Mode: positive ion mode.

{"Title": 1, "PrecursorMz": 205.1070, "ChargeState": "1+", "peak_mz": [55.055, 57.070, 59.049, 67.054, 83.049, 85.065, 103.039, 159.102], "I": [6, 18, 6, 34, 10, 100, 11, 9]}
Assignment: Ion formula C9H17O5+; adduct and structure open. Confidence 1.00. Retention 1.3 min. Energy setting: 53.
Peaks:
- 159.102 C8H15O3+ loss of CH2O2
- 103.039 C4H7O3+
- 85.065 C5H9O+
- 83.049 C5H7O+
- 67.054 C5H7+
- 59.049 C3H7O+
- 57.070 C4H9+
- 55.055 C4H7+

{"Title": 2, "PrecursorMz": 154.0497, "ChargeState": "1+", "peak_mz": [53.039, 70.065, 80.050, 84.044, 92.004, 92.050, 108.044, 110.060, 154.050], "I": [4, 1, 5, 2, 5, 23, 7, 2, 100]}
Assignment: Ion C7H8NO3+, likely [M+H]+ of C7H7NO3; structure open. Confidence 0.96. Retention 1.4 min. Energy setting: 53.
Possible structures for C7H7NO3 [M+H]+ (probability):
- 4-Hydroxy-6-methylnicotinic acid, Cc1cc(=O)c(C(=O)O)c[nH]1, p=0.06
- 1-methyl-4-oxopyridine-3-carboxylic acid, Cn1ccc(=O)c(C(=O)O)c1, p=0.05
- other, p=0.89
Peaks:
- 154.050 C7H8NO3+ (precursor)
- 110.060 C6H8NO+ loss of CO2
- 108.044 C6H6NO+ loss of CH2O2
- 92.050 C6H6N+ loss of CH2O3
- 84.044 C4H6NO+ loss of C3H2O2
- 80.050 C5H6N+ loss of C2H2O3
- 70.065 C4H8N+ loss of C3O3
- 53.039 C4H5+

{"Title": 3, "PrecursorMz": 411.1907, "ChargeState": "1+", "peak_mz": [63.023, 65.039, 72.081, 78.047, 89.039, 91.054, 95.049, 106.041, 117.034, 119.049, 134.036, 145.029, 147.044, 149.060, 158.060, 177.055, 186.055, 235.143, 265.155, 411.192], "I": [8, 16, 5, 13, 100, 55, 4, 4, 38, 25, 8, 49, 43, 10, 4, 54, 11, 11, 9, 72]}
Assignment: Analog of Feruloylputrescine (COc1cc(C=CC(=O)NCCCCN)ccc1O); mass difference +146.0368, +C9H6O2. Ion C23H27N2O5+, neutral C23H26N2O5. The formula is firmer than the structure. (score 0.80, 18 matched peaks). Retention 1.6 min. Energy setting: 53.
Peaks:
- 411.192 C23H27N2O5+ (precursor)
- 265.155 C14H21N2O3+
- 177.055 C10H9O3+
- 149.060 C9H9O2+
- 145.029 C9H5O2+
- 117.034 C8H5O+
- 95.049 C6H7O+
- 91.054 C7H7+
- 89.039 C7H5+
- 78.047 C6H6+•
- 72.081 C4H10N+
- 65.039 C5H5+
- 63.023 C5H3+

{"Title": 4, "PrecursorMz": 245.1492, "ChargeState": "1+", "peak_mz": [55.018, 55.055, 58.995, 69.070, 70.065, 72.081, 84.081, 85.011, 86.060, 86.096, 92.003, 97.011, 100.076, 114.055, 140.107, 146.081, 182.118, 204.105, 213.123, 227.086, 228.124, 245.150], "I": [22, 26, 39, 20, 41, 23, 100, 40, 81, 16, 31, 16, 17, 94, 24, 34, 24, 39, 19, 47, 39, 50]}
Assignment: Tentative composition C11H21N2O4+. Confidence 0.70. Retention 1.9 min. Energy setting: 53.
Peaks:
- 245.150 C11H21N2O4+ (precursor)
- 228.124 C11H18NO4+ loss of NH3
- 213.123 C10H17N2O3+ loss of CH4O
- 182.118 C10H16NO2+ loss of CH5NO2
- 146.081 C6H12NO3+ loss of C5H9NO
- 140.107 C8H14NO+
- 114.055 C5H8NO2+
- 100.076 C5H10NO+
- 86.096 C5H12N+
- 86.060 C4H8NO+
- 84.081 C5H10N+
- 72.081 C4H10N+
- 70.065 C4H8N+
- 69.070 C5H9+
- 55.055 C4H7+
- 55.018 C3H3O+

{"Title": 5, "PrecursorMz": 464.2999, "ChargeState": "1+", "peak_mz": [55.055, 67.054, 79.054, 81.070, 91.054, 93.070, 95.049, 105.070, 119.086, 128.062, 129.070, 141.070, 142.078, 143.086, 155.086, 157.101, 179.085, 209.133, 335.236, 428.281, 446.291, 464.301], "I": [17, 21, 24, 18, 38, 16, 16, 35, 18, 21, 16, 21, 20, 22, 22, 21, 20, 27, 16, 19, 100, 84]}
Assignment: Ion formula C26H42NO6+; adduct and structure open. Confidence 0.99. Retention 1.9 min. Energy setting: 53.
Peaks:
- 464.301 C26H42NO6+ (precursor)
- 446.291 C26H40NO5+ loss of H2O
- 428.281 C26H38NO4+ loss of 2 H2O
- 209.133 C16H17+
- 179.085 C14H11+
- 157.101 C12H13+
- 155.086 C12H11+
- 143.086 C11H11+
- 142.078 C11H10+•
- 141.070 C11H9+
- 129.070 C10H9+
- 128.062 C10H8+•
- 119.086 C9H11+
- 105.070 C8H9+
- 95.049 C6H7O+
- 93.070 C7H9+
- 91.054 C7H7+
- 81.070 C6H9+
- 79.054 C6H7+
- 67.054 C5H7+
- 55.055 C4H7+

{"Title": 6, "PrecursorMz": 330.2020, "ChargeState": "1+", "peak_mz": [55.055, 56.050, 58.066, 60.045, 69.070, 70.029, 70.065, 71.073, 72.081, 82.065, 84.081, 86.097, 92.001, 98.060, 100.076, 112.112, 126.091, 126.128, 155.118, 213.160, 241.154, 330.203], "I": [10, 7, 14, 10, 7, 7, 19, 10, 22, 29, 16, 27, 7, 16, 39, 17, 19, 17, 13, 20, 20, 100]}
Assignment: Ion C15H28N3O5+; neutral C15H27N3O5, RDBE 4; structure open. Retention 1.9 min. Energy setting: 53.
Peaks:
- 330.203 C15H28N3O5+ (precursor)
- 241.154 C12H21N2O3+ loss of C3H7NO2
- 213.160 C11H21N2O2+
- 155.118 C8H15N2O+
- 126.128 C8H16N+
- 126.091 C7H12NO+
- 112.112 C7H14N+
- 100.076 C5H10NO+
- 98.060 C5H8NO+
- 92.001 C4N2O+•
- 86.097 C5H12N+
- 84.081 C5H10N+
- 82.065 C5H8N+
- 72.081 C4H10N+
- 70.065 C4H8N+
- 70.029 C3H4NO+
- 69.070 C5H9+
- 60.045 C2H6NO+
- 58.066 C3H8N+
- 56.050 C3H6N+
- 55.055 C4H7+

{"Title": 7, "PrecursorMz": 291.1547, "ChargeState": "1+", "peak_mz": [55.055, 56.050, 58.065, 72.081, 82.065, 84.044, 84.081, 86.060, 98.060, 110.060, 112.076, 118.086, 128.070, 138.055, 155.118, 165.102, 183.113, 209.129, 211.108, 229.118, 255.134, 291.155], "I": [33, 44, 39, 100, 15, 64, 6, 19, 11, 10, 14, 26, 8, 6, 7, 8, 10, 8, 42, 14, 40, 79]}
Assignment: Tentative composition C12H23N2O6+. Confidence 0.54. Retention 1.9 min. Energy setting: 53.
Peaks:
- 291.155 C12H23N2O6+ (precursor)
- 255.134 C12H19N2O4+ loss of 2 H2O
- 229.118 C10H17N2O4+ loss of C2H6O2
- 211.108 C10H15N2O3+ loss of C2H8O3
- 209.129 C11H17N2O2+ loss of CH6O4
- 183.113 C9H15N2O2+
- 165.102 C9H13N2O+
- 155.118 C8H15N2O+
- 138.055 C7H8NO2+
- 128.070 C6H10NO2+
- 118.086 C5H12NO2+
- 112.076 C6H10NO+
- 110.060 C6H8NO+
- 98.060 C5H8NO+
- 86.060 C4H8NO+
- 84.081 C5H10N+
- 84.044 C4H6NO+
- 82.065 C5H8N+
- 72.081 C4H10N+
- 58.065 C3H8N+
- 56.050 C3H6N+
- 55.055 C4H7+

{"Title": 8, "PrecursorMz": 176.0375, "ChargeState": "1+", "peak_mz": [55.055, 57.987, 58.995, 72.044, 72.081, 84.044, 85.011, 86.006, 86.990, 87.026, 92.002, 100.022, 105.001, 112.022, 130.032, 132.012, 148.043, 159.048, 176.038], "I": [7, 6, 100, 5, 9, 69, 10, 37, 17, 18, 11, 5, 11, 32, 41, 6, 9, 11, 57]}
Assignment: Ion formula C6H10NO3S+; adduct and structure open. Likely class: Carboxylic acids and derivatives. Confidence 0.99. Retention 1.9 min. Energy setting: 53.
Peaks:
- 176.038 C6H10NO3S+ (precursor)
- 148.043 C5H10NO2S+ loss of CO
- 132.012 C4H6NO2S+ loss of C2H4O
- 130.032 C5H8NOS+ loss of CH2O2
- 112.022 C5H6NS+ loss of CH2O2 + H2O
- 105.001 C3H5O2S+ loss of C3H5NO
- 100.022 C4H6NS+ loss of C2H4O3
- 87.026 C4H7S+ loss of C2H3NO3
- 86.990 C3H3OS+ loss of C3H7NO2
- 86.006 C3H4NS+ loss of C3H6O3
- 85.011 C4H5S+ loss of C2H5NO3
- 84.044 C4H6NO+ loss of C2H4O2S
- 72.081 C4H10N+
- 72.044 C3H6NO+
- 58.995 C2H3S+
- 55.055 C4H7+

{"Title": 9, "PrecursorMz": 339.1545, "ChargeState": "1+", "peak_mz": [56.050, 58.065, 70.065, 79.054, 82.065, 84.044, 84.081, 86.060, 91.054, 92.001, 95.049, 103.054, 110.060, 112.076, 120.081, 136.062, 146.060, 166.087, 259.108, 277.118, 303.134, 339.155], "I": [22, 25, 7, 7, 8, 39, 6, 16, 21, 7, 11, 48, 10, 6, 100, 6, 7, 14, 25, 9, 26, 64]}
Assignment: Ion C16H23N2O6+, likely [M+H]+ of C16H22N2O6; structure open. Likely class: Carboxylic acids and derivatives. Confidence 0.73. Retention 1.9 min. Energy setting: 53.
Peaks:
- 339.155 C16H23N2O6+ (precursor)
- 303.134 C16H19N2O4+ loss of 2 H2O
- 277.118 C14H17N2O4+ loss of C2H6O2
- 259.108 C14H15N2O3+ loss of C2H8O3
- 166.087 C9H12NO2+
- 146.060 C9H8NO+
- 120.081 C8H10N+
- 112.076 C6H10NO+
- 110.060 C6H8NO+
- 103.054 C8H7+
- 95.049 C6H7O+
- 91.054 C7H7+
- 86.060 C4H8NO+
- 84.081 C5H10N+
- 84.044 C4H6NO+
- 82.065 C5H8N+
- 79.054 C6H7+
- 70.065 C4H8N+
- 58.065 C3H8N+
- 56.050 C3H6N+

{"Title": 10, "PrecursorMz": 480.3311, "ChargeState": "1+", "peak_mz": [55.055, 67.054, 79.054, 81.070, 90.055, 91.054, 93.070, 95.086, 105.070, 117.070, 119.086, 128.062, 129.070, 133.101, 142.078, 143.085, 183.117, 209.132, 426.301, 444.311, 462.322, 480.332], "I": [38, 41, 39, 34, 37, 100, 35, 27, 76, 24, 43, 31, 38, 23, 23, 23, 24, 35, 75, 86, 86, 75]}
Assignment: Level 3: related to the [M+H]+ ion of glycocholic acid, CC(CCC(=O)NCC(=O)O)C1CCC2C3C(O)CC4CC(O)CCC4(C)C3CC(O)C12C, with +CH2 (+14.0157 Da). That gives C27H45NO6 ([M+H]+). The link is tentative. Retention 2.1 min. Energy setting: 53.
Peaks:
- 480.332 C27H46NO6+ (precursor)
- 462.322 C27H44NO5+ loss of H2O
- 444.311 C27H42NO4+ loss of 2 H2O
- 426.301 C27H40NO3+ loss of 3 H2O
- 209.132 C16H17+
- 183.117 C14H15+
- 143.085 C11H11+
- 133.101 C10H13+
- 119.086 C9H11+
- 105.070 C8H9+
- 95.086 C7H11+
- 93.070 C7H9+
- 91.054 C7H7+
- 90.055 C3H8NO2+
- 81.070 C6H9+
- 79.054 C6H7+
- 67.054 C5H7+
- 55.055 C4H7+

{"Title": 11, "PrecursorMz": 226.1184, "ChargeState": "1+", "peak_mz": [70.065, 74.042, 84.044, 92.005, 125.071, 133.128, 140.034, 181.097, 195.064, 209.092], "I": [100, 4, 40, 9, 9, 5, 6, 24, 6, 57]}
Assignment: Ion formula C10H16N3O3+; adduct and structure open. Likely class: Carboxylic acids and derivatives. Confidence 1.00. Retention 2.3 min. Energy setting: 53.
Peaks:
- 209.092 C10H13N2O3+ loss of NH3
- 181.097 C9H13N2O2+ loss of CH3NO
- 140.034 C6H6NO3+ loss of C4H10N2
- 125.071 C6H9N2O+
- 84.044 C4H6NO+
- 70.065 C4H8N+

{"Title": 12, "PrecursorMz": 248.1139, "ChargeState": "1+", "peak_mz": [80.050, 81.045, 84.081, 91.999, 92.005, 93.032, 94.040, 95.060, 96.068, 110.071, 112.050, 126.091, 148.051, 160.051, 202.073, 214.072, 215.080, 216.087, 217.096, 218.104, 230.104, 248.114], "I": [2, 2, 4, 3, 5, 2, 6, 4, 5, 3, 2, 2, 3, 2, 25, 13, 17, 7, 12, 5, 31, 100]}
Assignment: Tentative composition C11H14N5O2+. Confidence 0.57. Retention 2.4 min. Energy setting: 53.
Possible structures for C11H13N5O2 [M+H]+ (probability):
- CC(CO)c1cn2c3nc[nH]c3c(=O)n(C)c2n1 (in silico), p=0.15
- other, p=0.85
Peaks:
- 248.114 C11H14N5O2+ (precursor)
- 230.104 C11H12N5O+ loss of H2O
- 218.104 C10H12N5O+ loss of CH2O
- 217.096 C10H11N5O+•
- 216.087 C10H10N5O+ loss of CH4O
- 215.080 C10H9N5O+•
- 214.072 C10H8N5O+ loss of CH6O
- 202.073 C9H8N5O+ loss of C2H6O
- 160.051 C8H6N3O+ loss of C3H8N2O
- 148.051 C7H6N3O+
- 126.091 C7H12NO+
- 112.050 C4H6N3O+
- 110.071 C5H8N3+
- 95.060 C5H7N2+
- 94.040 C4H4N3+
- 84.081 C5H10N+
- 81.045 C4H5N2+
- 80.050 C5H6N+

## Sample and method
Species: Mus musculus
Instrument: Thermo Q Exactive Orbitrap
Study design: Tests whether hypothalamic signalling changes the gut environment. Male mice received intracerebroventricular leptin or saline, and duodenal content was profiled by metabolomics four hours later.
Sample metadata: treatment: vehicle (saline); material: duodenum intestinal content; time: 4 h after injection; chromatography: HILIC; Merck SeQuant ZIC-HILIC (150 x 2.1 mm, 5 µm); treatment group: Vehicle
Data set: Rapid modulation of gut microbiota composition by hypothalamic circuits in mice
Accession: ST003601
